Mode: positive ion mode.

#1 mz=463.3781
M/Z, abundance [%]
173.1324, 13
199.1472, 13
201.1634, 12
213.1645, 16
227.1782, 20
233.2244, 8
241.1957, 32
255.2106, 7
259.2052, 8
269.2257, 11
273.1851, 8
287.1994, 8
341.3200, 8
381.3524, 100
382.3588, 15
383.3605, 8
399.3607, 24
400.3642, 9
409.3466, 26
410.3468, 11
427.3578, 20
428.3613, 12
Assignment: C29H51O4+; most likely C29H50O4 as [M+H]+. No structure assigned. Observed at 538 s.
Peak assignments: m/z 173.1324 C13H17+ | m/z 199.1472 C15H19+ | m/z 201.1634 C15H21+ | m/z 213.1645 C16H21+ | m/z 227.1782 C17H23+ | m/z 241.1957 C18H25+ | m/z 259.2052 C18H27O+ | m/z 341.3200 C25H41+ | m/z 381.3524 C28H45+ (CH6O4 lost) | m/z 382.3588 C28H46+• | m/z 399.3607 C28H47O+ (CH2O2 + H2O lost) | m/z 409.3466 C29H45O+ (3 H2O lost) | m/z 427.3578 C29H47O2+ (2 H2O lost)

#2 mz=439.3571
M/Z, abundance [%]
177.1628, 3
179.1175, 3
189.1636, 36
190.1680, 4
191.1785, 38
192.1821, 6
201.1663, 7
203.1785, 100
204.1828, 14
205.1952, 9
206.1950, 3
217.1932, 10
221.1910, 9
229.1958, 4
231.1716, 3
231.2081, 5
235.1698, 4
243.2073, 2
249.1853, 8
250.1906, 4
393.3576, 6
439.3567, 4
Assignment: Ion formula C30H47O2+; adduct and structure open. Likely class: Prenol lipids. Observed at 378 s.
Peak assignments: m/z 189.1636 C14H21+ | m/z 191.1785 C14H23+ | m/z 203.1785 C15H23+ | m/z 205.1952 C15H25+ | m/z 229.1958 C17H25+ | m/z 249.1853 C16H25O2+ | m/z 439.3567 C30H47O2+ precursor

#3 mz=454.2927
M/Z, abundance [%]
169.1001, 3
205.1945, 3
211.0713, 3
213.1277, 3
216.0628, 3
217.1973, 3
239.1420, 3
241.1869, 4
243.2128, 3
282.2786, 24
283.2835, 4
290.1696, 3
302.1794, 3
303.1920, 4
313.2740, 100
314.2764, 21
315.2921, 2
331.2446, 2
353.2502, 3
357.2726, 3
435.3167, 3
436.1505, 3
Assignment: LPE 16:0, C21H44NO7P, [M+H]+; lysophosphatidylethanolamine by its class-specific fragments. Observed at 388 s.
Peak assignments: m/z 282.2786 C18H36NO+ | m/z 313.2740 C19H37O3+

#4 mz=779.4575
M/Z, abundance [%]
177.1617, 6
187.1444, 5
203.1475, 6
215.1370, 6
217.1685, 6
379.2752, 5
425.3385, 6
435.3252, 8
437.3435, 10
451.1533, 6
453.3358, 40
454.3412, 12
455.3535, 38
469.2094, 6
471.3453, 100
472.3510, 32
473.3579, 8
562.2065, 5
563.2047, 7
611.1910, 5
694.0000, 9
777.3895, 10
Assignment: Ion formula C42H67O13+; adduct and structure open. Observed at 280 s.
Peak assignments: m/z 435.3252 C30H43O2+ | m/z 453.3358 C30H45O3+ | m/z 455.3535 C30H47O3+ | m/z 471.3453 C30H47O4+

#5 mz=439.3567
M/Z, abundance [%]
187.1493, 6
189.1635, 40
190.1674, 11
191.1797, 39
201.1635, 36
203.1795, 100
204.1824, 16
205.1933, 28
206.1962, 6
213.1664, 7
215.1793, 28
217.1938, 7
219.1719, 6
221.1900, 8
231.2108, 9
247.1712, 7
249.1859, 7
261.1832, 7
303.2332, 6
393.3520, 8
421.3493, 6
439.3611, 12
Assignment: Ion formula C30H47O2+; adduct and structure open. Likely class: Prenol lipids. Observed at 473 s.
Peak assignments: m/z 189.1635 C14H21+ | m/z 191.1797 C14H23+ | m/z 201.1635 C15H21+ | m/z 203.1795 C15H23+ | m/z 215.1793 C16H23+ | m/z 217.1938 C16H25+ | m/z 221.1900 C15H25O+ | m/z 231.2108 C17H27+ | m/z 249.1859 C16H25O2+ | m/z 393.3520 C29H45+ (CH2O2 lost) | m/z 439.3611 C30H47O2+ precursor

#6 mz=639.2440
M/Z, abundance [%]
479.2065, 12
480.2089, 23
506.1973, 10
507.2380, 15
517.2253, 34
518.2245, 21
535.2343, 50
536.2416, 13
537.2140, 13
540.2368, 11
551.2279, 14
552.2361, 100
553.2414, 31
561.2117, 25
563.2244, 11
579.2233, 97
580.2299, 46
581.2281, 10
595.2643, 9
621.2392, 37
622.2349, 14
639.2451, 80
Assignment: C35H35N4O8+; most likely C35H34N4O8 as [M+H]+. No structure assigned. Likely class: Tetrapyrroles and derivatives. Observed at 443 s.
Peak assignments: m/z 480.2089 C33H26N3O+ | m/z 506.1973 C32H28NO5+ | m/z 536.2416 C34H34NO5+ | m/z 537.2140 C31H29N4O5+ | m/z 540.2368 C33H34NO6+ (C2HN3O2 lost) | m/z 551.2279 C32H31N4O5+ (C3H4O3 lost) | m/z 561.2117 C33H29N4O5+ (C2H6O3 lost) | m/z 579.2233 C33H31N4O6+ (C2H4O2 lost) | m/z 639.2451 C35H35N4O8+ precursor

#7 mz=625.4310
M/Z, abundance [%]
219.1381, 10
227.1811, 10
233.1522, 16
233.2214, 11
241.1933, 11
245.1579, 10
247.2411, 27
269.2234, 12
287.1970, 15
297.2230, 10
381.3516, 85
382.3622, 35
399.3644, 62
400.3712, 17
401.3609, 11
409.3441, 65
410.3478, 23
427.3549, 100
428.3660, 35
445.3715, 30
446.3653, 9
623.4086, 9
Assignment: C35H61O9+; most likely C35H60O9 as [M+H]+. No structure assigned. Observed at 463 s.
Peak assignments: m/z 219.1381 C14H19O2+ | m/z 247.2411 C18H31+ | m/z 381.3516 C28H45+ | m/z 400.3712 C28H48O+• | m/z 401.3609 C24H49O4+ | m/z 427.3549 C29H47O2+ | m/z 428.3660 C29H48O2+•

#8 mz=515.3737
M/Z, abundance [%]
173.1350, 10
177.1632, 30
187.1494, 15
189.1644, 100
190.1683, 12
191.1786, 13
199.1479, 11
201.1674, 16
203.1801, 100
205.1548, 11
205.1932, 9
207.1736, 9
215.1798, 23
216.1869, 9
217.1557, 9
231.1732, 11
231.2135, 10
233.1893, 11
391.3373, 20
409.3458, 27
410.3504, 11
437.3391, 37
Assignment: C32H51O5+; most likely C32H50O5 as [M+H]+. No structure assigned. Likely class: Prenol lipids. Observed at 471 s.
Peak assignments: m/z 177.1632 C13H21+ | m/z 189.1644 C14H21+ | m/z 191.1786 C14H23+ | m/z 199.1479 C15H19+ | m/z 203.1801 C15H23+ | m/z 207.1736 C14H23O+ | m/z 215.1798 C16H23+ | m/z 231.1732 C16H23O+ | m/z 233.1893 C16H25O+ | m/z 391.3373 C29H43+ | m/z 409.3458 C29H45O+ | m/z 437.3391 C30H45O2+ (C2H6O3 lost)

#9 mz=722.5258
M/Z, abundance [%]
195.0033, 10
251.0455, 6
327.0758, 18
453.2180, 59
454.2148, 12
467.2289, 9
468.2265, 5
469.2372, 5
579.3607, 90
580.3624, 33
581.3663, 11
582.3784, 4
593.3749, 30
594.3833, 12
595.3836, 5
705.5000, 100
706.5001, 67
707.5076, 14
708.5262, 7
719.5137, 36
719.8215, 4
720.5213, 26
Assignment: C38H73N3NaO8+ fits the precursor and fragments; [M+Na]+ of C38H73N3O8. Structure not assigned. Observed at 706 s.
Peak assignments: m/z 454.2148 C19H33N3NaO8+ | m/z 579.3607 C29H52N2NaO8+ | m/z 593.3749 C30H54N2NaO8+ | m/z 594.3833 C30H55N2NaO8+• | m/z 705.5000 C38H70N2NaO8+ (NH3 lost) | m/z 706.5001 C37H69N3NaO8+ (CH4 lost) | m/z 707.5076 C37H70N3NaO8+•

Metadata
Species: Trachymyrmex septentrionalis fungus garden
MS platform: maXis
Material: fungus garden
Method: C18 reversed phase, ESI, maXis Q-TOF
Extract: dichloromethane/methanol
Title: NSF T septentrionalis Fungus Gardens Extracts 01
